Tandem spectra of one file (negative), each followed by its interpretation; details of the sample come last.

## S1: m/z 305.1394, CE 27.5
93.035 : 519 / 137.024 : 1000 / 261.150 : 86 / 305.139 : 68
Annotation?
C17H21O5-; most likely C17H22O5 as [M-H]-. No structure assigned.
Assigned peaks: 93.035 = C6H5O-; 137.024 = C7H5O3- loss of C10H16O2; 261.150 = C16H21O3- loss of CO2; 305.139 = C17H21O5- precursor

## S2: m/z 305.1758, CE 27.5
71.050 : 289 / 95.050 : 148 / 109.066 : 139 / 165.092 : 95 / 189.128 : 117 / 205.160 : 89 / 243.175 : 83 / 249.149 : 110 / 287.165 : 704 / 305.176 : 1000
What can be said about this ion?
C18H25O4-; most likely C18H26O4 as [M-H]-. No structure assigned.
Assigned peaks: 71.050 = C4H7O-; 95.050 = C6H7O-; 109.066 = C7H9O- loss of C11H16O3; 165.092 = C10H13O2- loss of C8H12O2; 189.128 = C13H17O- loss of C5H8O3; 205.160 = C14H21O- loss of C4H4O3; 243.175 = C17H23O- loss of CH2O3; 287.165 = C18H23O3- loss of H2O; 305.176 = C18H25O4- precursor
Candidates for C18H26O4 [M-H]-, with the chance of each: 0.09 CCC(O)C=CC1C(=O)C=CC1CC=CCCCCC(=O)O; 0.05 CCC(=O)C=CC1=C(CCCCCCCC(=O)O)C(=O)CC1 (in silico); 0.86 not listed

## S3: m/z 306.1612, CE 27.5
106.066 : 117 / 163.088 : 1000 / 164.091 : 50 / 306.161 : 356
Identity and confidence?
C19H20N3O-; most likely C19H21N3O as [M-H]-. No structure assigned.
Assigned peaks: 106.066 = C7H8N-; 163.088 = C9H11N2O- loss of C10H9N; 306.161 = C19H20N3O- precursor
Candidates for C19H21N3O [M-H]-, with the chance of each: 0.13 Evodiamide, CNc1ccccc1C(=O)N(C)CCc1c[nH]c2ccccc12; 0.87 not listed

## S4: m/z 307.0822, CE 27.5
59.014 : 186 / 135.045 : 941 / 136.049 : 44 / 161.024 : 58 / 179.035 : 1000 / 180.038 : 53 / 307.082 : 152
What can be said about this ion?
C15H15O7-; most likely C15H16O7 as [M-H]-. No structure assigned.
Assigned peaks: 59.014 = C2H3O2-; 135.045 = C8H7O2- loss of C7H8O5; 161.024 = C9H5O3- loss of C6H10O4; 179.035 = C9H7O4- loss of C6H8O3; 307.082 = C15H15O7- precursor

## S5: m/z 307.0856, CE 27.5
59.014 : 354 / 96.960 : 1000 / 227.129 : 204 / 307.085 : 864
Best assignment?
C12H19O7S-; most likely C12H20O7S as [M-H]-. No structure assigned.
Assigned peaks: 59.014 = C2H3O2-; 96.960 = HO4S-; 227.129 = C12H19O4- loss of SO3; 307.085 = C12H19O7S- precursor
Candidates for C12H20O7S [M-H]-, with the chance of each: 0.16 11-sulfooxy-9,10-dihydrojasmonic acid, CC(CCCC1C(=O)CCC1CC(=O)O)OS(=O)(=O)O; 0.06 12-sulfooxy-9,10-dihydrojasmonic acid, O=C(O)CC1CCC(=O)C1CCCCCOS(=O)(=O)O; 0.78 not listed

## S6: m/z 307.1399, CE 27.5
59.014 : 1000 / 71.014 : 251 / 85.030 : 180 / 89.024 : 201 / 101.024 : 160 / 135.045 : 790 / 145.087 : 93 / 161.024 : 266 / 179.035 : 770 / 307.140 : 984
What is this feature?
C13H23O8-; most likely C13H24O8 as [M-H]-. No structure assigned. Class: Fatty Acyls.
Assigned peaks: 59.014 = C2H3O2-; 71.014 = C3H3O2-; 85.030 = C4H5O2-; 89.024 = C3H5O3-; 101.024 = C4H5O3-; 135.045 = C8H7O2- loss of C5H16O6; 145.087 = C7H13O3- loss of C6H10O5; 161.024 = C9H5O3- loss of C4H18O5; 307.140 = C13H23O8- precursor

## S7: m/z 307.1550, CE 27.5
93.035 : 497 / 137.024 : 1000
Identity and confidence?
C17H23O5-; most likely C17H24O5 as [M-H]-. No structure assigned.
Assigned peaks: 93.035 = C6H5O-; 137.024 = C7H5O3- loss of C10H18O2

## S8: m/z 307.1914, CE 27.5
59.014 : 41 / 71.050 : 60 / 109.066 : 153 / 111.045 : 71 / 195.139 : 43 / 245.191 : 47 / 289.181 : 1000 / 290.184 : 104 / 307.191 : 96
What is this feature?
Composition C18H27O4-; not identified further.
Assigned peaks: 59.014 = C2H3O2-; 71.050 = C4H7O-; 109.066 = C7H9O- loss of C11H18O3; 111.045 = C6H7O2- loss of C12H20O2; 195.139 = C12H19O2- loss of C6H8O2; 245.191 = C17H25O- loss of CH2O3; 289.181 = C18H25O3- loss of H2O; 307.191 = C18H27O4- precursor

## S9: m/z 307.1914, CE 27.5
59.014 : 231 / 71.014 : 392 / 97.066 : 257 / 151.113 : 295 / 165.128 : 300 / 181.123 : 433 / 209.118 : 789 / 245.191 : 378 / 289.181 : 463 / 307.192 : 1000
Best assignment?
Composition C18H27O4-; not identified further.
Assigned peaks: 59.014 = C2H3O2-; 71.014 = C3H3O2-; 97.066 = C6H9O-; 151.113 = C10H15O- loss of C8H12O3; 165.128 = C11H17O- loss of C7H10O3; 181.123 = C11H17O2- loss of C7H10O2; 209.118 = C12H17O3- loss of C6H10O; 245.191 = C17H25O- loss of CH2O3; 289.181 = C18H25O3- loss of H2O; 307.192 = C18H27O4- precursor

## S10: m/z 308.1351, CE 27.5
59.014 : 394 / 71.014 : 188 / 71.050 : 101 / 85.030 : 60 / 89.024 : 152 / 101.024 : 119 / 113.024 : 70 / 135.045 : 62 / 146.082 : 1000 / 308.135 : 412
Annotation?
Ion formula probably C12H22NO8-.
Assigned peaks: 59.014 = C2H3O2-; 71.014 = C3H3O2-; 71.050 = C4H7O-; 85.030 = C4H5O2-; 89.024 = C3H5O3-; 101.024 = C4H5O3-; 113.024 = C5H5O3- loss of C7H17NO5; 135.045 = C8H7O2- loss of C4H15NO6; 146.082 = C6H12NO3- loss of C6H10O5; 308.135 = C12H22NO8- precursor

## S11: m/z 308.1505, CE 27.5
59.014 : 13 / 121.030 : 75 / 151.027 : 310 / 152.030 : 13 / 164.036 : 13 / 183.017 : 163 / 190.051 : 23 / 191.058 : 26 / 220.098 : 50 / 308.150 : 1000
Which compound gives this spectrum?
Composition C16H22NO5-; not identified further.
Assigned peaks: 59.014 = C2H3O2-; 121.030 = C7H5O2- loss of C9H17NO3; 151.027 = C7H5NO3-•; 164.036 = C8H6NO3- loss of C8H16O2; 183.017 = C7H5NO5-•; 190.051 = C10H8NO3- loss of C6H14O2; 220.098 = C12H14NO3- loss of C4H8O2; 308.150 = C16H22NO5- precursor

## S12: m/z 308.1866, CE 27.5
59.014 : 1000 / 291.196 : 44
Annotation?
C17H26NO4-; most likely C17H27NO4 as [M-H]-. No structure assigned.
Assigned peaks: 59.014 = C2H3O2-

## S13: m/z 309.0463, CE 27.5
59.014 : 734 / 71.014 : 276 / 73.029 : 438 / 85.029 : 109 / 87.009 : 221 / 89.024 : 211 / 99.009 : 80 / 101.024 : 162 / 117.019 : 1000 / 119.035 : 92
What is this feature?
C10H13O11-; most likely C10H14O11 as [M-H]-. No structure assigned.
Assigned peaks: 59.014 = C2H3O2-; 71.014 = C3H3O2-; 73.029 = C3H5O2-; 85.029 = C4H5O2-; 87.009 = C3H3O3-; 89.024 = C3H5O3-; 99.009 = C4H3O3-; 101.024 = C4H5O3-; 117.019 = C4H5O4- loss of C6H8O7; 119.035 = C4H7O4- loss of C6H6O7

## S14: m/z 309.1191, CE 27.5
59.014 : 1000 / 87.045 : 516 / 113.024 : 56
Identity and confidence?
Composition C12H21O9-; not identified further.
Assigned peaks: 59.014 = C2H3O2-; 87.045 = C4H7O2-; 113.024 = C5H5O3- loss of C7H16O6

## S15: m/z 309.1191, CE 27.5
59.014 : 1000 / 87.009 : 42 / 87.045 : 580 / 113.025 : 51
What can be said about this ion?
Composition C12H21O9-; not identified further.
Assigned peaks: 59.014 = C2H3O2-; 87.009 = C3H3O3-; 87.045 = C4H7O2-; 113.025 = C5H5O3- loss of C7H16O6

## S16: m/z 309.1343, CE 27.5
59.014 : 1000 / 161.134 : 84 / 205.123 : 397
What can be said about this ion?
C16H21O6-; most likely C16H22O6 as [M-H]-. No structure assigned.
Assigned peaks: 59.014 = C2H3O2-; 161.134 = C12H17- loss of C4H4O6; 205.123 = C13H17O2- loss of C3H4O4

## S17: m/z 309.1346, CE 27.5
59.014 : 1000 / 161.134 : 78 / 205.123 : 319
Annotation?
C16H21O6-; most likely C16H22O6 as [M-H]-. No structure assigned.
Assigned peaks: 59.014 = C2H3O2-; 161.134 = C12H17- loss of C4H4O6; 205.123 = C13H17O2- loss of C3H4O4

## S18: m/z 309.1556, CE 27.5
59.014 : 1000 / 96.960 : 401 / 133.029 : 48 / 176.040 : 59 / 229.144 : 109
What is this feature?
Composition C13H25O8-; not identified further.
Assigned peaks: 59.014 = C2H3O2-; 133.029 = C8H5O2- loss of C5H20O6; 229.144 = C12H21O4- loss of CH4O4

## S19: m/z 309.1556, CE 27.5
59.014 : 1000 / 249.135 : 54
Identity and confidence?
Composition C13H25O8-; not identified further.
Assigned peaks: 59.014 = C2H3O2-; 249.135 = C11H21O6- loss of C2H4O2

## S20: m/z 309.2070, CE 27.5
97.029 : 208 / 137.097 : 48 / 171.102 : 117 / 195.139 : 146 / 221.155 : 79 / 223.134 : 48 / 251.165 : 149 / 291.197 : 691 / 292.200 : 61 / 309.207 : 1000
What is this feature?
Composition C18H29O4-; not identified further.
Assigned peaks: 97.029 = C5H5O2-; 137.097 = C9H13O- loss of C9H16O3; 171.102 = C9H15O3- loss of C9H14O; 195.139 = C12H19O2- loss of C6H10O2; 221.155 = C14H21O2- loss of C4H8O2; 223.134 = C13H19O3- loss of C5H10O; 291.197 = C18H27O3- loss of H2O; 309.207 = C18H29O4- precursor

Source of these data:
Organism listed for the study: Zanthoxylum armatum
Instrument: Q Exactive
Data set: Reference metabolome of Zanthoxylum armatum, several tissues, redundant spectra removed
